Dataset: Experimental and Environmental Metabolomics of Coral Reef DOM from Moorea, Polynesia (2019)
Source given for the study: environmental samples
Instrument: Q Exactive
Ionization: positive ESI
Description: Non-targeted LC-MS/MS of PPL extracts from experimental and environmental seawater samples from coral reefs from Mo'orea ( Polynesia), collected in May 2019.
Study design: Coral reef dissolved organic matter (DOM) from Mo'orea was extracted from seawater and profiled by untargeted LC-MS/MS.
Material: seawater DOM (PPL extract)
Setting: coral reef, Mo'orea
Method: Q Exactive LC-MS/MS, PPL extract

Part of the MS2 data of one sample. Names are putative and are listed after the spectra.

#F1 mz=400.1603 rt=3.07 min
365.124 100 C18H21O8+ (loss of H2O + NH3)
347.113 67 C18H19O7+ (loss of 2 H2O + NH3)
319.118 54 C17H19O6+ (loss of CH7NO3)
383.137 48
301.107 40 C17H17O5+ (loss of CH9NO4)
365.086 31
273.112 31 C16H17O4+ (loss of C2H9NO5)
337.130 30
329.102 26 C18H17O6+ (loss of H9NO3)
347.150 24
319.081 22 C16H15O7+ (loss of C2H11NO2)
227.107 21 C15H15O2+ (loss of C3H11NO7)
337.092 20 C16H17O8+ (loss of C2H9NO)
283.097 20 C17H15O4+ (loss of CH11NO5)
301.144 19
383.096 18
255.102 18 C16H15O3+ (loss of C2H11NO6)
329.139 17
231.102 16 C14H15O3+ (loss of C4H11NO6)
347.076 16
257.116 15
201.090 13
229.121 13
291.123 13 C16H19O5+ (loss of C2H7NO4)
259.097 12 C15H15O4+ (loss of C3H11NO5)
275.128 12 C16H19O4+ (loss of C2H7NO5)
287.092 12 C16H15O5+ (loss of C2H11NO4)
400.163 12 C18H26NO9+ (precursor)
#F2 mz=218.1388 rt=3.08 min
183.102 100 C10H15O3+ (loss of H2O + NH3)
162.149 42 C8H20NO2+ (loss of C2O2)
99.044 30 C5H7O2+ (loss of C5H13NO2)
165.091 26 C10H13O2+ (loss of 2 H2O + NH3)
144.138 18
155.107 14 C9H15O2+ (loss of CH5NO2)
88.076 9
123.080 8 C8H11O+ (loss of C2H9NO3)
137.096 8 C9H13O+ (loss of CH7NO3)
127.075 7 C7H11O2+ (loss of C3H9NO2)
174.185 7
141.091 5 C8H13O2+ (loss of C2H7NO2)
102.091 4
130.123 4
95.086 4 C7H11+ (loss of C3H9NO4)
125.060 4
147.081 4
119.086 3
106.086 3
#F3 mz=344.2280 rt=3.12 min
89.060 100 C4H9O2+ from *CCOCCO
133.086 71 C6H13O3+ from *CCOCCOCCO
327.202 34 C14H31O8+ (loss of NH3)
177.112 16 C8H17O4+ from *CCOCCOCCOCCO
283.175 4
239.149 3
#F4 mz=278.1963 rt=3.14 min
174.149 100 C9H20NO2+ (loss of C4H8O3)
278.196 39 C13H28NO5+ (precursor)
156.138 34 C9H18NO+ (loss of C4H10O4)
98.096 17 C6H12N+ (loss of C7H16O5)
236.149 15 C10H22NO5+ (loss of C3H6)
103.039 12 C4H7O3+ (loss of C9H21NO2)
116.107 6 C6H14NO+ (loss of C7H14O4)
114.091 5 C6H12NO+ (loss of C7H16O4)
218.139 4
#F5 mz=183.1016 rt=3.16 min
99.044 100 C5H7O2+ (loss of C5H8O)
125.060 55 C7H9O2+ (loss of C3H6O)
165.091 53 C10H13O2+ (loss of H2O)
183.102 48 C10H15O3+ (precursor)
137.096 41 C9H13O+ (loss of CH2O2)
123.080 39 C8H11O+ (loss of C2H4O2)
155.107 29 C9H15O2+ (loss of CO)
95.086 24 C7H11+ (loss of C3H4O3)
97.065 22 C6H9O+ (loss of C4H6O2)
93.070 20 C7H9+ (loss of C3H6O3)
127.075 20 C7H11O2+ (loss of C3H4O)
147.080 17 C10H11O+ (loss of 2 H2O)
119.086 14 C9H11+ (loss of CH2O2 + H2O)
141.091 13 C8H13O2+ (loss of C2H2O)
109.101 12 C8H13+ (loss of C2H2O3)
81.070 10 C6H9+ (loss of C4H6O3)
95.049 6 C6H7O+ (loss of C4H8O2)
109.065 5 C7H9O+ (loss of C3H6O2)
124.076 3
79.054 3
105.070 3
85.065 3
#F6 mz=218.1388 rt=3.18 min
183.102 100 C10H15O3+ (loss of H2O + NH3)
99.044 29 C5H7O2+ (loss of C5H13NO2)
165.091 26 C10H13O2+ (loss of 2 H2O + NH3)
162.149 17 C8H20NO2+ (loss of C2O2)
155.107 14 C9H15O2+ (loss of CH5NO2)
127.075 7 C7H11O2+ (loss of C3H9NO2)
156.175 7
123.080 7 C8H11O+ (loss of C2H9NO3)
137.096 7 C9H13O+ (loss of CH7NO3)
144.138 7
141.091 5 C8H13O2+ (loss of C2H7NO2)
125.060 4 C7H9O2+ (loss of C3H11NO2)
88.076 4
#F7 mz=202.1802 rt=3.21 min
202.180 100 C11H24NO2+ (precursor)
142.159 72 C9H20N+ (loss of C2H4O2)
100.112 23 C6H14N+ (loss of C5H10O2)
184.105 7
99.044 6 C5H7O2+ (loss of C6H17N)
100.048 6
114.092 6 C6H12NO+ (loss of C5H12O)
142.086 6
167.107 4
86.097 4 C5H12N+ (loss of C6H12O2)
166.095 3
156.111 3
107.086 2
#F8 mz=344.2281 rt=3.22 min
89.060 100 C4H9O2+ from *CCOCCO
133.086 70 C6H13O3+ from *CCOCCOCCO
327.202 34 C14H31O8+ (loss of NH3)
177.112 16 C8H17O4+ from *CCOCCOCCOCCO
283.176 4
239.149 3
#F9 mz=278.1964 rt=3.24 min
174.149 100 C9H20NO2+ (loss of C4H8O3)
278.197 37 C13H28NO5+ (precursor)
156.138 31 C9H18NO+ (loss of C4H10O4)
98.096 18 C6H12N+ (loss of C7H16O5)
236.149 15 C10H22NO5+ (loss of C3H6)
103.039 12 C4H7O3+ (loss of C9H21NO2)
116.107 7 C6H14NO+ (loss of C7H14O4)
114.091 4 C6H12NO+ (loss of C7H16O4)
218.139 4
#F10 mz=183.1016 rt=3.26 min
99.044 100 C5H7O2+ (loss of C5H8O)
125.060 62 C7H9O2+ (loss of C3H6O)
165.091 58 C10H13O2+ (loss of H2O)
183.102 50 C10H15O3+ (precursor)
137.096 45 C9H13O+ (loss of CH2O2)
123.080 44 C8H11O+ (loss of C2H4O2)
97.065 31 C6H9O+ (loss of C4H6O2)
95.086 27 C7H11+ (loss of C3H4O3)
93.070 26 C7H9+ (loss of C3H6O3)
155.107 26 C9H15O2+ (loss of CO)
127.075 19 C7H11O2+ (loss of C3H4O)
147.081 19 C10H11O+ (loss of 2 H2O)
119.086 16 C9H11+ (loss of CH2O2 + H2O)
141.091 13 C8H13O2+ (loss of C2H2O)
81.070 12 C6H9+ (loss of C4H6O3)
109.101 12 C8H13+ (loss of C2H2O3)
95.049 6 C6H7O+ (loss of C4H8O2)
109.065 6 C7H9O+ (loss of C3H6O2)
105.070 4 C8H9+ (loss of C2H6O3)
79.054 4
101.060 4
85.065 4
113.964 3
113.060 3
#F11 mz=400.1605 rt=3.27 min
365.124 100 C18H21O8+ (loss of H2O + NH3)
347.113 73 C18H19O7+ (loss of 2 H2O + NH3)
319.119 64 C17H19O6+ (loss of CH7NO3)
383.135 57
301.107 46 C17H17O5+ (loss of CH9NO4)
337.129 34 C17H21O7+ (loss of CH5NO2)
365.086 30
273.113 27 C16H17O4+ (loss of C2H9NO5)
329.102 27 C18H17O6+ (loss of H9NO3)
347.150 23
319.082 23 C16H15O7+ (loss of C2H11NO2)
231.102 20 C14H15O3+ (loss of C4H11NO6)
259.096 20 C15H15O4+ (loss of C3H11NO5)
257.117 20 C16H17O3+ (loss of C2H9NO6)
301.144 19
255.102 18 C16H15O3+ (loss of C2H11NO6)
337.092 18 C16H17O8+ (loss of C2H9NO)
329.140 16
213.092 16 C14H13O2+ (loss of C4H13NO7)
291.124 16
400.157 16 C18H26NO9+ (precursor)
283.100 15
229.123 15 C15H17O2+ (loss of C3H9NO7)
347.076 14
211.112 14 C15H15O+ (loss of C3H11NO8)
283.134 14
229.086 14
365.161 14
#F12 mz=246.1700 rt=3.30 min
142.123 100
183.102 93 C10H15O3+ (loss of C2H9NO)
211.097 85
95.049 63 C6H7O+ (loss of C6H17NO3)
193.086 62
153.091 58 C9H13O2+ (loss of C3H11NO2)
165.091 52 C10H13O2+ (loss of C2H11NO2)
99.044 41 C5H7O2+ (loss of C7H17NO2)
204.123 38 C9H18NO4+ (loss of C3H6)
169.086 33 C9H13O3+ (loss of C3H11NO)
151.076 31 C9H11O2+ (loss of C3H13NO2)
211.133 28 C12H19O3+ (loss of H2O + NH3)
229.108 25
125.059 23 C7H9O2+ (loss of C5H15NO2)
123.081 22 C8H11O+ (loss of C4H13NO3)
85.029 21 C4H5O2+ (loss of C8H19NO2)
119.085 17 C9H11+ (loss of C3H13NO4)
193.123 16 C12H17O2+ (loss of 2 H2O + NH3)
86.096 16
83.050 16 C5H7O+ (loss of C7H17NO3)
160.134 15 C8H18NO2+ (loss of C4H6O2)
109.065 14 C7H9O+ (loss of C5H15NO3)
187.124 14
228.160 14 C12H22NO3+ (loss of H2O)
147.081 13 C10H11O+ (loss of C2H13NO3)
151.112 13 C10H15O+ (loss of C2H9NO3)
214.073 13
169.122 12 C10H17O2+ (loss of C2H7NO2)
#F13 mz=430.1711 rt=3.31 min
395.134 100 C19H23O9+ (loss of H2O + NH3)
377.123 95 C19H21O8+ (loss of 2 H2O + NH3)
349.128 75 C18H21O7+ (loss of CH7NO3)
331.118 66 C18H19O6+ (loss of CH9NO4)
359.113 55 C19H19O7+ (loss of H9NO3)
395.096 52
285.112 39 C17H17O4+ (loss of C2H11NO6)
313.107 38 C18H17O5+ (loss of CH11NO5)
349.091 37 C17H17O8+ (loss of C2H11NO2)
303.123 34 C17H19O5+ (loss of C2H9NO5)
377.085 34
413.151 33
367.142 32
367.099 30
289.107 28 C16H17O5+ (loss of C3H11NO5)
287.128 26 C17H19O4+ (loss of C2H9NO6)
331.081 25 C17H15O7+ (loss of C2H13NO3)
359.151 24
215.107 23 C14H15O2+
335.113 23 C17H19O7+ (loss of C2H9NO3)
331.156 22
243.102 22
377.161 21
131.070 21 C6H11O3+
303.086 21 C16H15O6+ (loss of C3H13NO4)
269.117 21 C17H17O3+ (loss of C2H11NO7)
271.097 20 C16H15O4+ (loss of C3H13NO6)
321.097 19 C16H17O7+ (loss of C3H11NO3)
#F14 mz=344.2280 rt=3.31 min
89.060 100 C4H9O2+ from *CCOCCO
133.086 71 C6H13O3+ from *CCOCCOCCO
327.202 32 C14H31O8+ (loss of NH3)
177.112 15 C8H17O4+ from *CCOCCOCCOCCO
239.149 3
283.175 3
87.044 3
#F15 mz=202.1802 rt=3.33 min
202.180 100 C11H24NO2+ (precursor)
142.159 73 C9H20N+ (loss of C2H4O2)
100.112 24 C6H14N+ (loss of C5H10O2)
86.097 4 C5H12N+ (loss of C6H12O2)
167.107 3
100.047 3
99.044 3
184.106 3
#F16 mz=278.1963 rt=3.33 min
174.149 100 C9H20NO2+ (loss of C4H8O3)
278.197 37 C13H28NO5+ (precursor)
156.138 30 C9H18NO+ (loss of C4H10O4)
98.097 19 C6H12N+ (loss of C7H16O5)
236.149 15 C10H22NO5+ (loss of C3H6)
103.039 12 C4H7O3+ (loss of C9H21NO2)
116.107 7 C6H14NO+ (loss of C7H14O4)
114.091 4 C6H12NO+ (loss of C7H16O4)
218.139 4
#F17 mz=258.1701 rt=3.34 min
154.123 100 C9H16NO+ (loss of C4H8O3)
112.076 26 C6H10NO+ (loss of C7H14O3)
103.039 17 C4H7O3+ (loss of C9H17NO)
258.171 16 C13H24NO4+ (precursor)
216.123 14 C10H18NO4+ (loss of C3H6)
172.133 7 C9H18NO2+ (loss of C4H6O2)
223.097 6
241.107 5
114.091 4 C6H12NO+ (loss of C7H12O3)
#F18 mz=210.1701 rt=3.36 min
117.091 100 C6H13O2+ (loss of C3H11NO2)
193.144 40 C9H21O4+ (loss of NH3)
175.133 11 C9H19O3+ (loss of H2O + NH3)
99.081 4
192.101 4
#F19 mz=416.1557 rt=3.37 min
381.118 100 C18H21O9+ (loss of H2O + NH3)
363.107 77 C18H19O8+ (loss of 2 H2O + NH3)
335.113 77 C17H19O7+ (loss of CH7NO3)
317.102 51 C17H17O6+ (loss of CH9NO4)
363.145 47
353.124 42 C17H21O8+ (loss of CH5NO2)
345.097 36 C18H17O7+ (loss of H9NO3)
345.134 35
289.107 35 C16H17O5+ (loss of C2H9NO5)
399.126 35
317.139 34
381.157 28
307.118 26 C16H19O6+ (loss of C2H7NO4)
271.097 24 C16H15O4+ (loss of C2H11NO6)
299.092 23 C17H15O5+ (loss of CH11NO5)
335.150 20
243.101 20 C15H15O3+ (loss of C3H11NO7)
261.112 20 C15H17O4+ (loss of C3H9NO6)
299.128 20
245.118 20 C15H17O3+ (loss of C3H9NO7)
271.130 19
229.087 18
227.108 18
229.123 17 C15H17O2+ (loss of C3H9NO8)
321.097 17 C16H17O7+ (loss of C2H9NO3)
273.113 17 C16H17O4+ (loss of C2H9NO6)
217.087 16 C13H13O3+ (loss of C5H13NO7)
275.092 16 C15H15O5+ (loss of C3H11NO5)
#F20 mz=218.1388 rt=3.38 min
183.102 100 C10H15O3+ (loss of H2O + NH3)
156.175 46
99.044 28 C5H7O2+ (loss of C5H13NO2)
165.091 28 C10H13O2+ (loss of 2 H2O + NH3)
155.107 13 C9H15O2+ (loss of CH5NO2)
123.081 9 C8H11O+ (loss of C2H9NO3)
100.112 8
114.128 8
137.096 7 C9H13O+ (loss of CH7NO3)
127.075 7 C7H11O2+ (loss of C3H9NO2)
141.091 5 C8H13O2+ (loss of C2H7NO2)
158.118 4 C8H16NO2+ (loss of C2H4O2)
125.060 4 C7H9O2+ (loss of C3H11NO2)
95.086 4
147.081 4
119.086 4
#F21 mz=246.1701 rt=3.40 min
95.049 100 C6H7O+ (loss of C6H17NO3)
153.091 90 C9H13O2+ (loss of C3H11NO2)
99.044 76 C5H7O2+ (loss of C7H17NO2)
211.133 55 C12H19O3+ (loss of H2O + NH3)
211.097 48
142.123 36
169.122 32 C10H17O2+ (loss of C2H7NO2)
193.086 32
109.065 31 C7H9O+ (loss of C5H15NO3)
135.081 30 C9H11O+ (loss of C3H13NO3)
183.102 29 C10H15O3+ (loss of C2H9NO)
193.123 27 C12H17O2+ (loss of 2 H2O + NH3)
151.112 21 C10H15O+ (loss of C2H9NO3)
151.076 21 C9H11O2+ (loss of C3H13NO2)
165.091 19 C10H13O2+ (loss of C2H11NO2)
175.112 17 C12H15O+ (loss of H9NO3)
133.101 16 C10H13+ (loss of C2H11NO4)
125.060 16 C7H9O2+ (loss of C5H15NO2)
169.086 13 C9H13O3+ (loss of C3H11NO)
204.123 12 C9H18NO4+ (loss of C3H6)
86.097 11
229.108 11
199.989 10
123.081 10 C8H11O+ (loss of C4H13NO3)
93.070 10 C7H9+ (loss of C5H15NO4)
95.085 9 C7H11+ (loss of C5H13NO4)
104.071 7
87.100 7
#F22 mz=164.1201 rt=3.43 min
164.120 100 C8H19ClN+ (precursor)
128.143 35 C8H18N+ (loss of HCl)
86.097 13 C5H12N+ (loss of C3H7Cl)
108.058 8 C4H11ClN+ (loss of C4H8)

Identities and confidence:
F1 (400.1603): Likely formula C18H22O9 ([M+NH4]+, ion C18H26NO9+).
F2 (218.1388): The ion is C10H20NO4+.
F3 (344.2280): C14H30O8, seen as [M+NH4]+; assigned to heptaethylene glycol, OCCOCCOCCOCCOCCOCCOCCO. Estimated probability 0.96.
Structure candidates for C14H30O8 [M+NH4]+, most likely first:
heptaethylene glycol, OCCOCCOCCOCCOCCOCCOCCO: 96%
something else: 4%
F4 (278.1963): The ion is C13H28NO5+.
F5 (183.1016): The ion is C10H15O3+. Estimated probability 1.00.
F6 (218.1388): The ion is C10H20NO4+.
F7 (202.1802): Likely formula C11H23NO2 ([M+H]+, ion C11H24NO2+).
F8 (344.2281): C14H30O8, seen as [M+NH4]+; assigned to heptaethylene glycol, OCCOCCOCCOCCOCCOCCOCCO. Likely class: Organooxygen compounds.
Structure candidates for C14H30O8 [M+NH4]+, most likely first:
heptaethylene glycol, OCCOCCOCCOCCOCCOCCOCCO: 96%
something else: 4%
F9 (278.1964): The ion is C13H28NO5+. Likely class: Carboxylic acids and derivatives. Estimated probability 0.97.
F10 (183.1016): The ion is C10H15O3+. Estimated probability 1.00.
F11 (400.1605): Likely formula C18H22O9 ([M+NH4]+, ion C18H26NO9+). Estimated probability 0.98.
F12 (246.1700): The ion is C12H24NO4+.
F13 (430.1711): Likely formula C19H24O10 ([M+NH4]+, ion C19H28NO10+).
F14 (344.2280): C14H30O8, seen as [M+NH4]+; assigned to heptaethylene glycol, OCCOCCOCCOCCOCCOCCOCCO. Likely class: Organooxygen compounds.
Structure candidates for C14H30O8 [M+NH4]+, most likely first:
heptaethylene glycol, OCCOCCOCCOCCOCCOCCOCCO: 96%
something else: 4%
F15 (202.1802): Likely formula C11H23NO2 ([M+H]+, ion C11H24NO2+).
F16 (278.1963): The ion is C13H28NO5+. Likely class: Carboxylic acids and derivatives.
F17 (258.1701): The ion is C13H24NO4+. Estimated probability 0.95.
F18 (210.1701): Likely formula C9H20O4 ([M+NH4]+, ion C9H24NO4+). Likely class: Organooxygen compounds. Estimated probability 0.99.
Structure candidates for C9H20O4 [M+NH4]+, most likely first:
1-[2-(2-hydroxypropoxy)propoxy]propan-2-ol, CC(O)COCC(C)OCC(C)O: 12%
3-[3-(3-hydroxypropoxy)propoxy]propan-1-ol, OCCCOCCCOCCCO: 8%
something else: 80%
F19 (416.1557): Likely formula C18H22O10 ([M+NH4]+, ion C18H26NO10+). Estimated probability 0.99.
F20 (218.1388): Likely formula C10H16O4 ([M+NH4]+, ion C10H20NO4+). Estimated probability 0.99.
Structure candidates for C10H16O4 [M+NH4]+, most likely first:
6,9-dioxo-decanoic acid, CC(=O)CCC(=O)CCCCC(=O)O: 11%
something else: 89%
F21 (246.1701): The ion is C12H24NO4+.
F22 (164.1201): Likely formula C8H18ClN ([M+H]+, ion C8H19ClN+). Likely class: Organonitrogen compounds.
Structure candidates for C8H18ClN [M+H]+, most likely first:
N-butyl-3-chlorobutan-1-amine, CCCCNCCC(C)Cl: 14%
N-butyl-2-chlorobutan-1-amine, CCCCNCC(Cl)CC: 4%
something else: 82%
